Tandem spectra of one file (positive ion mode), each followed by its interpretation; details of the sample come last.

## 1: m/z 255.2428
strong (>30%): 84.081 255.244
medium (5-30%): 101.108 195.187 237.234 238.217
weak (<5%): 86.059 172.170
Ion formula C15H31N2O+; adduct and structure open. (p = 1.00). tR 11.5 min.
Fragment ions: 84.081 = C5H10N+ loss of C10H21NO | 86.059 = C4H8NO+ loss of C11H23N | 101.108 = C5H13N2+ loss of C10H18O | 172.170 = C10H22NO+ loss of C5H9N | 237.234 = C15H29N2+ loss of H2O | 238.217 = C15H28NO+ loss of NH3 | 255.244 = precursor

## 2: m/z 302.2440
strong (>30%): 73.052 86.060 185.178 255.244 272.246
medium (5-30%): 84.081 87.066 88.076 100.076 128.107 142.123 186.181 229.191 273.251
Level 3: related to the [M+H]+ ion of Fragin, CCCCCCCC(=O)NCC(C(C)C)[N+]([O-])=NO, with +C2H4 (+28.0313 Da). Ion C15H32N3O3+, neutral C15H31N3O3. Suggests C2H4 more (chain two carbons longer, or two methyls). tR 11.6 min.
Fragment ions: 84.081 = C5H10N+ | 86.060 = C4H8NO+ | 88.076 = C4H10NO+ | 100.076 = C5H10NO+ | 128.107 = C7H14NO+ loss of C8H18N2O2 | 142.123 = C8H16NO+ loss of C7H16N2O2 | 229.191 = C12H25N2O2+ loss of C3H7NO

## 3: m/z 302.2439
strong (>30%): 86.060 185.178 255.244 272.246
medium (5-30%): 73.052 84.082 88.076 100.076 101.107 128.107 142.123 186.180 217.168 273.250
Level 3: related to the [M+H]+ ion of Fragin, CCCCCCCC(=O)NCC(C(C)C)[N+]([O-])=NO, with +C2H4 (+28.0313 Da). That gives C15H31N3O3 ([M+H]+). Reads as C2H4 more (chain two carbons longer, or two methyls). tR 11.6 min.
Fragment ions: 84.082 = C5H10N+ | 86.060 = C4H8NO+ | 88.076 = C4H10NO+ | 100.076 = C5H10NO+ | 101.107 = C5H13N2+ | 128.107 = C7H14NO+ loss of C8H18N2O2 | 217.168 = C14H21N2+ loss of CH11NO3

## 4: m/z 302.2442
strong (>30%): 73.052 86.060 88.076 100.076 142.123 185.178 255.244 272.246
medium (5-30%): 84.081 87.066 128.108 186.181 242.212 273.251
Level 3: related to the [M+H]+ ion of Fragin, CCCCCCCC(=O)NCC(C(C)C)[N+]([O-])=NO, with +C2H4 (+28.0313 Da). So [M+H]+ of C15H31N3O3. Suggests C2H4 more (chain two carbons longer, or two methyls). tR 11.7 min.
Fragment ions: 84.081 = C5H10N+ | 86.060 = C4H8NO+ | 88.076 = C4H10NO+ | 100.076 = C5H10NO+ | 128.108 = C7H14NO+ loss of C8H18N2O2 | 142.123 = C8H16NO+ loss of C7H16N2O2 | 242.212 = C14H28NO2+ loss of CH4N2O

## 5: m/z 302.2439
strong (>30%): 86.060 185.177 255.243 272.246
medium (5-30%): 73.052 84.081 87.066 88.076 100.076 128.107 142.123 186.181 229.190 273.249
Level 3: related to the [M+H]+ ion of Fragin, CCCCCCCC(=O)NCC(C(C)C)[N+]([O-])=NO, with +C2H4 (+28.0313 Da). Ion C15H32N3O3+, neutral C15H31N3O3. Suggests C2H4 more (chain two carbons longer, or two methyls). tR 11.9 min.
Fragment ions: 84.081 = C5H10N+ | 86.060 = C4H8NO+ | 88.076 = C4H10NO+ | 100.076 = C5H10NO+ | 128.107 = C7H14NO+ loss of C8H18N2O2 | 142.123 = C8H16NO+ loss of C7H16N2O2 | 229.190 = C12H25N2O2+ loss of C3H7NO

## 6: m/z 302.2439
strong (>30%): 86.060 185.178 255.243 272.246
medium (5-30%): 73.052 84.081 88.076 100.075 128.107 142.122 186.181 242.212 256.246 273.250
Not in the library, but it fragments like Fragin (CCCCCCCC(=O)NCC(C(C)C)[N+]([O-])=NO) offset by +28.0313 = +C2H4. Formula C15H31N3O3, [M+H]+. Most simply C2H4 more (chain two carbons longer, or two methyls), position undetermined. tR 11.9 min.
Fragment ions: 84.081 = C5H10N+ | 86.060 = C4H8NO+ | 88.076 = C4H10NO+ | 100.075 = C5H10NO+ | 128.107 = C7H14NO+ loss of C8H18N2O2 | 142.122 = C8H16NO+ loss of C7H16N2O2 | 242.212 = C14H28NO2+ loss of CH4N2O

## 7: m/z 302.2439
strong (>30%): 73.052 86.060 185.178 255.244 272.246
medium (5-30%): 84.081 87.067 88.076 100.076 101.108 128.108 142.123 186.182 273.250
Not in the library, but it fragments like Fragin (CCCCCCCC(=O)NCC(C(C)C)[N+]([O-])=NO) offset by +28.0313 = +C2H4. Formula C15H31N3O3, [M+H]+. Reads as C2H4 more (chain two carbons longer, or two methyls). tR 11.9 min.
Fragment ions: 84.081 = C5H10N+ | 86.060 = C4H8NO+ | 88.076 = C4H10NO+ | 100.076 = C5H10NO+ | 101.108 = C5H13N2+ | 128.108 = C7H14NO+ loss of C8H18N2O2 | 142.123 = C8H16NO+ loss of C7H16N2O2

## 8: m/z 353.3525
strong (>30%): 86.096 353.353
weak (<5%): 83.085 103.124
Ion formula C22H45N2O+; adduct and structure open. (p = 0.97). tR 11.9 min.
Fragment ions: 83.085 = C6H11+ | 86.096 = C5H12N+ | 103.124 = C5H15N2+ | 353.353 = precursor

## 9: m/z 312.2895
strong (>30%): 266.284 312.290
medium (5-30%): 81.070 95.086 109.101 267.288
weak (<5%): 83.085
Ion C19H38NO2+, likely [M+H]+ of C19H37NO2; structure open. Class: Carboxylic acids and derivatives. (p = 0.96). tR 12.0 min.
Fragment ions: 81.070 = C6H9+ | 83.085 = C6H11+ | 95.086 = C7H11+ | 109.101 = C8H13+ | 266.284 = C18H36N+ loss of CH2O2 | 312.290 = precursor

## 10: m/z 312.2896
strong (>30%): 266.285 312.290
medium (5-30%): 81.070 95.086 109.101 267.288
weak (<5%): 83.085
Ion C19H38NO2+, likely [M+H]+ of C19H37NO2; structure open. Class: Carboxylic acids and derivatives. (p = 0.96). tR 12.0 min.
Fragment ions: 81.070 = C6H9+ | 83.085 = C6H11+ | 95.086 = C7H11+ | 109.101 = C8H13+ | 266.285 = C18H36N+ loss of CH2O2 | 312.290 = precursor

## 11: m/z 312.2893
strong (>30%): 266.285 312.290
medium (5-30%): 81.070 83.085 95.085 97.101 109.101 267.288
Ion formula C19H38NO2+; adduct and structure open. Class: Carboxylic acids and derivatives. (p = 1.00). tR 12.0 min.
Fragment ions: 81.070 = C6H9+ | 83.085 = C6H11+ | 95.085 = C7H11+ | 97.101 = C7H13+ | 109.101 = C8H13+ | 266.285 = C18H36N+ loss of CH2O2 | 312.290 = precursor

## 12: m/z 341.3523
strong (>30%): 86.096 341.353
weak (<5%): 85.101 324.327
Ion C21H45N2O+, likely [M+H]+ of C21H44N2O; structure open. Class: Fatty Acyls. (p = 0.98). tR 12.1 min.
Fragment ions: 85.101 = C6H13+ | 86.096 = C5H12N+ | 324.327 = C21H42NO+ loss of NH3 | 341.353 = precursor
Chance of each structure for C21H44N2O [M+H]+: N-(5-aminopentyl)hexadecanamide, CCCCCCCCCCCCCCCC(=O)NCCCCCN (in silico) 0.11 | not listed 0.89

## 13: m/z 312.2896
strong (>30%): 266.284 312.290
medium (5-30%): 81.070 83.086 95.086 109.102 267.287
Ion C19H38NO2+, likely [M+H]+ of C19H37NO2; structure open. Class: Carboxylic acids and derivatives. (p = 0.96). tR 12.2 min.
Fragment ions: 81.070 = C6H9+ | 83.086 = C6H11+ | 95.086 = C7H11+ | 109.102 = C8H13+ | 266.284 = C18H36N+ loss of CH2O2 | 312.290 = precursor

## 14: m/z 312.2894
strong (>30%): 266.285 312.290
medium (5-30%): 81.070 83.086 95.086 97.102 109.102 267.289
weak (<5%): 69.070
Ion C19H38NO2+, likely [M+H]+ of C19H37NO2; structure open. Class: Carboxylic acids and derivatives. (p = 0.96). tR 12.3 min.
Fragment ions: 69.070 = C5H9+ | 81.070 = C6H9+ | 83.086 = C6H11+ | 95.086 = C7H11+ | 97.102 = C7H13+ | 109.102 = C8H13+ | 266.285 = C18H36N+ loss of CH2O2 | 312.290 = precursor

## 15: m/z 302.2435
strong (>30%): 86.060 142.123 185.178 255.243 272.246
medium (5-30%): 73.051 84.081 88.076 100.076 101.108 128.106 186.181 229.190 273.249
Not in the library, but it fragments like Fragin (CCCCCCCC(=O)NCC(C(C)C)[N+]([O-])=NO) offset by +28.0313 = +C2H4. Likely C15H31N3O3, observed as [M+H]+. Probably C2H4 more (chain two carbons longer, or two methyls); the site is not known. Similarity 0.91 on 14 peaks. tR 12.5 min.
Fragment ions: 84.081 = C5H10N+ | 86.060 = C4H8NO+ | 88.076 = C4H10NO+ | 100.076 = C5H10NO+ | 101.108 = C5H13N2+ | 128.106 = C7H14NO+ loss of C8H18N2O2 | 142.123 = C8H16NO+ loss of C7H16N2O2 | 229.190 = C12H25N2O2+ loss of C3H7NO

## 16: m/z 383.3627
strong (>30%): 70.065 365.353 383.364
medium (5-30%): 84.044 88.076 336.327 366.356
Ion C23H47N2O2+, likely [M+H]+ of C23H46N2O2; structure open. (p = 0.93). tR 12.7 min.
Fragment ions: 70.065 = C4H8N+ | 84.044 = C4H6NO+ | 88.076 = C4H10NO+ | 336.327 = C22H42NO+ loss of CH5NO | 365.353 = C23H45N2O+ loss of H2O | 383.364 = precursor

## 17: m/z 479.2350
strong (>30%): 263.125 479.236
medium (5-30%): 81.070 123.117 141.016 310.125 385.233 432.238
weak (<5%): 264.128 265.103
Ion C22H36N2NaO8+, likely [M+Na]+ of C22H36N2O8; structure open. Class: Prenol lipids. (p = 0.93). tR 13.5 min.
Fragment ions: 81.070 = C6H9+ | 123.117 = C9H15+ | 141.016 = C4H6NaO4+ | 310.125 = C13H21NNaO6+ loss of C9H15NO2 | 385.233 = C19H33N2O6+ loss of C3H3NaO2 | 479.236 = precursor

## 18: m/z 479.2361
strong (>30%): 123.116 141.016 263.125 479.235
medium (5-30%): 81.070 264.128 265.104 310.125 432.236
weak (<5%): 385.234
Ion C22H36N2NaO8+, likely [M+Na]+ of C22H36N2O8; structure open. Class: Prenol lipids. (p = 0.93). tR 13.6 min.
Fragment ions: 81.070 = C6H9+ | 123.116 = C9H15+ | 141.016 = C4H6NaO4+ | 310.125 = C13H21NNaO6+ loss of C9H15NO2 | 385.234 = C19H33N2O6+ loss of C3H3NaO2 | 479.235 = precursor

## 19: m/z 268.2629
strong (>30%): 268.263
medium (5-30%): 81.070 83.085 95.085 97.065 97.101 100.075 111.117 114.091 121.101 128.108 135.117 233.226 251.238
Ion formula C17H34NO+; adduct and structure open. Class: Fatty Acyls. (p = 1.00). tR 14.1 min.
Fragment ions: 81.070 = C6H9+ loss of C11H25NO | 83.085 = C6H11+ loss of C11H23NO | 95.085 = C7H11+ loss of C10H23NO | 97.065 = C6H9O+ loss of C11H25N | 97.101 = C7H13+ loss of C10H21NO | 100.075 = C5H10NO+ loss of C12H24 | 111.117 = C8H15+ loss of C9H19NO | 114.091 = C6H12NO+ loss of C11H22 | 121.101 = C9H13+ loss of C8H21NO | 128.108 = C7H14NO+ loss of C10H20 | 135.117 = C10H15+ loss of C7H19NO | 233.226 = C17H29+ loss of H2O + NH3 | 251.238 = C17H31O+ loss of NH3 | 268.263 = precursor

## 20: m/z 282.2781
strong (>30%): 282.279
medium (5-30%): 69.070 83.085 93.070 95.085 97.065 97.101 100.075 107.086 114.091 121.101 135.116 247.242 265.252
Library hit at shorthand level: FA 18:1 amide | C18H35NO | [M+H]+. Class: fatty acid amide. tR 14.8 min.
Fragment ions: 69.070 = C5H9+ | 83.085 = C6H11+ loss of C12H25NO | 93.070 = C7H9+ loss of C11H27NO | 95.085 = C7H11+ loss of C11H25NO | 97.065 = C6H9O+ loss of C12H27N | 97.101 = C7H13+ loss of C11H23NO | 100.075 = C5H10NO+ loss of C13H26 | 107.086 = C8H11+ loss of C10H25NO | 114.091 = C6H12NO+ loss of C12H24 | 121.101 = C9H13+ loss of C9H23NO | 135.116 = C10H15+ loss of C8H21NO | 247.242 = C18H31+ loss of H2O + NH3 | 265.252 = C18H33O+ loss of NH3 | 282.279 = precursor

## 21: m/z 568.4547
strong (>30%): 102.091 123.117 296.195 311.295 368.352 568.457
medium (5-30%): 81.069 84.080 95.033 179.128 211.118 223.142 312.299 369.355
Ion C33H62NO6+, likely [M+H]+ of C33H61NO6; structure open. Class: Fatty Acyls. (p = 0.93). tR 15.4 min.
Fragment ions: 81.069 = C6H9+ | 84.080 = C5H10N+ | 95.033 = C2H7O4+ | 102.091 = C5H12NO+ | 123.117 = C9H15+ | 179.128 = C8H19O4+ | 211.118 = C8H19O6+ | 311.295 = C20H39O2+ | 368.352 = C23H46NO2+ | 568.457 = precursor
Chance of each structure for C33H61NO6 [M+H]+: CCCCCCCCCCCCCCCCCC(=O)OCCN1C(C)(C)CC(OC(=O)CCC(=O)O)CC1(C)C (in silico) 0.22 | not listed 0.78

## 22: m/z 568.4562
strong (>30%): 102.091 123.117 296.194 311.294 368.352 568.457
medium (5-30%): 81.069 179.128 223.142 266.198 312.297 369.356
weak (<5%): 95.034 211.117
Ion C33H62NO6+, likely [M+H]+ of C33H61NO6; structure open. Class: Fatty Acyls. (p = 0.93). tR 15.5 min.
Fragment ions: 81.069 = C6H9+ | 95.034 = C2H7O4+ | 102.091 = C5H12NO+ | 123.117 = C9H15+ | 179.128 = C8H19O4+ | 211.117 = C8H19O6+ | 311.294 = C20H39O2+ | 368.352 = C23H46NO2+ | 568.457 = precursor
Chance of each structure for C33H61NO6 [M+H]+: CCCCCCCCCCCCCCCCCC(=O)OCCN1C(C)(C)CC(OC(=O)CCC(=O)O)CC1(C)C (in silico) 0.22 | not listed 0.78

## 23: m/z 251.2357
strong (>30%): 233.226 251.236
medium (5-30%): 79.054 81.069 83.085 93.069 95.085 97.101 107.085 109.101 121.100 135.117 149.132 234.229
Ion formula C17H31O+; adduct and structure open. (p = 1.00). tR 15.6 min.
Fragment ions: 79.054 = C6H7+ loss of C11H24O | 81.069 = C6H9+ loss of C11H22O | 83.085 = C6H11+ loss of C11H20O | 93.069 = C7H9+ loss of C10H22O | 95.085 = C7H11+ loss of C10H20O | 97.101 = C7H13+ loss of C10H18O | 107.085 = C8H11+ loss of C9H20O | 109.101 = C8H13+ loss of C9H18O | 121.100 = C9H13+ loss of C8H18O | 135.117 = C10H15+ loss of C7H16O | 149.132 = C11H17+ loss of C6H14O | 233.226 = C17H29+ loss of H2O | 251.236 = precursor

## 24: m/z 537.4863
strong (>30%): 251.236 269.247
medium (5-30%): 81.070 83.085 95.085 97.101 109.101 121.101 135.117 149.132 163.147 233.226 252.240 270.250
Ion formula C34H65O4+; adduct and structure open. Class: Fatty Acyls. (p = 1.00). tR 15.6 min.
Fragment ions: 81.070 = C6H9+ | 83.085 = C6H11+ | 95.085 = C7H11+ | 97.101 = C7H13+ | 109.101 = C8H13+ | 121.101 = C9H13+ | 135.117 = C10H15+ | 149.132 = C11H17+ | 163.147 = C12H19+ | 233.226 = C17H29+ | 251.236 = C17H31O+ | 269.247 = C17H33O2+

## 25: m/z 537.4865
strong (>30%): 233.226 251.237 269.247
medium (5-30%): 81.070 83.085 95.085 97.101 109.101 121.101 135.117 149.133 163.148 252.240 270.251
Ion formula C34H65O4+; adduct and structure open. Class: Fatty Acyls. (p = 1.00). tR 15.6 min.
Fragment ions: 81.070 = C6H9+ | 83.085 = C6H11+ | 95.085 = C7H11+ | 97.101 = C7H13+ | 109.101 = C8H13+ | 121.101 = C9H13+ | 135.117 = C10H15+ | 149.133 = C11H17+ | 163.148 = C12H19+ | 233.226 = C17H29+ | 251.237 = C17H31O+ | 269.247 = C17H33O2+

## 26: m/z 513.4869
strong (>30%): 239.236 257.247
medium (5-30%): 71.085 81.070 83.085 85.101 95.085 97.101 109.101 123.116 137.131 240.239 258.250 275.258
Ion formula C32H65O4+; adduct and structure open. Class: Fatty Acyls. (p = 1.00). tR 15.9 min.
Fragment ions: 71.085 = C5H11+ | 81.070 = C6H9+ | 83.085 = C6H11+ | 85.101 = C6H13+ | 95.085 = C7H11+ | 97.101 = C7H13+ | 109.101 = C8H13+ | 123.116 = C9H15+ | 137.131 = C10H17+ | 239.236 = C16H31O+ | 257.247 = C16H33O2+ | 275.258 = C16H35O3+

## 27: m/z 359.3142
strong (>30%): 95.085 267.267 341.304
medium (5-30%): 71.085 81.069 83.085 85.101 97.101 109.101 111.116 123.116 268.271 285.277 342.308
Level 3: C21H42O4 | [M+H]+ | MG 18:0 or isomer. Class: monoacylglycerol. tR 16.0 min.
Fragment ions: 71.085 = C5H11+ | 81.069 = C6H9+ | 83.085 = C6H11+ | 85.101 = C6H13+ | 95.085 = C7H11+ | 97.101 = C7H13+ | 109.101 = C8H13+ | 111.116 = C8H15+ | 123.116 = C9H15+ | 267.267 = C18H35O+ loss of C3H8O3 | 285.277 = C18H37O2+ loss of C3H6O2 | 341.304 = C21H41O3+ loss of H2O

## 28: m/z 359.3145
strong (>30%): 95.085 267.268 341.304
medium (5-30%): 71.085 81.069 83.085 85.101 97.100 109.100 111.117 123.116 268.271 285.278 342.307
Tentative: MG 18:0 (C21H42O4, [M+H]+). Class: monoacylglycerol. tR 16.2 min.
Fragment ions: 71.085 = C5H11+ | 81.069 = C6H9+ | 83.085 = C6H11+ | 85.101 = C6H13+ | 95.085 = C7H11+ | 97.100 = C7H13+ | 109.100 = C8H13+ | 111.117 = C8H15+ | 123.116 = C9H15+ | 267.268 = C18H35O+ loss of C3H8O3 | 285.278 = C18H37O2+ loss of C3H6O2 | 341.304 = C21H41O3+ loss of H2O

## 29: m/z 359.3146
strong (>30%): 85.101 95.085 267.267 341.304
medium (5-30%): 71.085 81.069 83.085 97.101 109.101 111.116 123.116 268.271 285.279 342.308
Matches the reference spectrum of MG 18:0: C21H42O4, ion [M+H]+. Belongs to monoacylglycerol. tR 16.3 min.
Fragment ions: 71.085 = C5H11+ | 81.069 = C6H9+ | 83.085 = C6H11+ | 85.101 = C6H13+ | 95.085 = C7H11+ | 97.101 = C7H13+ | 109.101 = C8H13+ | 111.116 = C8H15+ | 123.116 = C9H15+ | 267.267 = C18H35O+ loss of C3H8O3 | 285.279 = C18H37O2+ loss of C3H6O2 | 341.304 = C21H41O3+ loss of H2O

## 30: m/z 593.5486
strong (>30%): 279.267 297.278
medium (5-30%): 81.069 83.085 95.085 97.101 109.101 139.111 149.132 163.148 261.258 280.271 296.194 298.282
Ion formula C38H73O4+; adduct and structure open. (p = 0.98). tR 17.1 min.
Fragment ions: 81.069 = C6H9+ | 83.085 = C6H11+ | 95.085 = C7H11+ | 97.101 = C7H13+ | 109.101 = C8H13+ | 139.111 = C9H15O+ | 149.132 = C11H17+ | 163.148 = C12H19+ | 261.258 = C19H33+ | 279.267 = C19H35O+ | 297.278 = C19H37O2+

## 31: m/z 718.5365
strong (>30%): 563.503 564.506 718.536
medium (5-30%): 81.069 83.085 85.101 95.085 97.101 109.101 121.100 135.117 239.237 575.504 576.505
Ion formula C39H77NO8P+; adduct and structure open. Class: Glycerophospholipids. (p = 0.99). tR 18.4 min.
Fragment ions: 81.069 = C6H9+ | 83.085 = C6H11+ | 85.101 = C6H13+ | 95.085 = C7H11+ | 97.101 = C7H13+ | 109.101 = C8H13+ | 121.100 = C9H13+ | 135.117 = C10H15+ | 239.237 = C16H31O+ | 563.503 = C36H67O4+ loss of C3H10NO4P | 575.504 = C37H67O4+ loss of C2H10NO4P | 718.536 = precursor

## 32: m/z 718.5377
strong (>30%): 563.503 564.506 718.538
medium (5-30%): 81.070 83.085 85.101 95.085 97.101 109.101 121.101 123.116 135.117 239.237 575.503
Ion formula C39H77NO8P+; adduct and structure open. Class: Glycerophospholipids. (p = 0.99). tR 18.8 min.
Fragment ions: 81.070 = C6H9+ | 83.085 = C6H11+ | 85.101 = C6H13+ | 95.085 = C7H11+ | 97.101 = C7H13+ | 109.101 = C8H13+ | 121.101 = C9H13+ | 123.116 = C9H15+ | 135.117 = C10H15+ | 239.237 = C16H31O+ | 563.503 = C36H67O4+ loss of C3H10NO4P | 575.503 = C37H67O4+ loss of C2H10NO4P | 718.538 = precursor

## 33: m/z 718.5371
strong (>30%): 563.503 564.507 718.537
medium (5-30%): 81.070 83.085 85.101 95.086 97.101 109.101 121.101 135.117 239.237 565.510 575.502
Ion formula C39H77NO8P+; adduct and structure open. Class: Glycerophospholipids. (p = 0.99). tR 18.9 min.
Fragment ions: 81.070 = C6H9+ | 83.085 = C6H11+ | 85.101 = C6H13+ | 95.086 = C7H11+ | 97.101 = C7H13+ | 109.101 = C8H13+ | 121.101 = C9H13+ | 135.117 = C10H15+ | 239.237 = C16H31O+ | 563.503 = C36H67O4+ loss of C3H10NO4P | 575.502 = C37H67O4+ loss of C2H10NO4P | 718.537 = precursor

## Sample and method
Organism: Burkholderia
Acquired on: impact
Preparation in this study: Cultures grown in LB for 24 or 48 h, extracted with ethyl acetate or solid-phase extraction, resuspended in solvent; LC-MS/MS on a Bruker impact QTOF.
This injection: strain: Burkholderia cenocepacia K56-2; extract: ethyl acetate; time: 48 h; medium: LB
Project: Burkholderia trimethoprim LB
